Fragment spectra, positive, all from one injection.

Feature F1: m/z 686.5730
> 15 %: m/z 686.5723 [C43H76NO5+ precursor] 669.5418 [C43H73O5+ (NH3 lost)] 365.3039 [C23H41O3+] 651.5353 [C43H71O4+ (H2O + NH3 lost)] 313.2718 [C19H37O3+]
≤ 15 %: m/z 339.2862 363.2888 [C23H39O3+] 391.2808 413.3042 [C27H41O3+] 387.2911 [C25H39O3+] 361.2739 [C23H37O3+] 311.2587 [C19H35O3+] 604.4972 389.3087 287.2381 [C20H31O+] 279.1591 [C16H23O4+] 337.2720 [C21H37O3+] 415.3268 341.2881 321.2534 149.0228 [C8H5O3+] 203.1786 [C15H23+] 684.3739 241.1963 187.1502 133.1008 215.1819 269.2182
Best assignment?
Best ion formula, uncertain: C43H76NO5+. Retention 464 s.

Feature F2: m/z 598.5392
> 15 %: m/z 563.5028 [C36H67O4+ (H2O + NH3 lost)] 313.2734 [C19H37O3+] 598.5389 [C36H72NO5+ precursor] 327.2890 [C20H39O3+] 325.2740 [C20H37O3+]
≤ 15 %: m/z 299.2574 [C18H35O3+] 339.2885 [C21H39O3+] 311.2558 [C19H35O3+] 581.5094 [C36H69O5+ (NH3 lost)]
Which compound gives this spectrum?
Level 3: DG 33:1 | C36H68O5 | [M+NH4]+. Sum composition; the individual chains are not resolved. Retention 467 s.

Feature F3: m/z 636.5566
> 15 %: m/z 601.5177 [C39H69O4+ (H2O + NH3 lost)] 339.2893 [C21H39O3+] 636.5547 [C39H74NO5+ precursor] 337.2742 [C21H37O3+] 619.5286 [C39H71O5+ (NH3 lost)]
≤ 15 %: m/z 313.2737 [C19H37O3+] 365.3052 311.2579 363.2897 263.2370 245.2258
Annotation?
Fragments are those of a diacylglycerol. Mass fits DG 18:1_18:2, C39H70O5, as [M+NH4]+. Double-bond positions are not determined. Retention 469 s.

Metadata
Method: positive mode QTOF lipidomics
Run type: pooled QC
Data set: Metabolomics Workbench ST000678 - GNPS - Functional genomics study on Non Alcoholic fatty liver disease (NAFLD)
Accession: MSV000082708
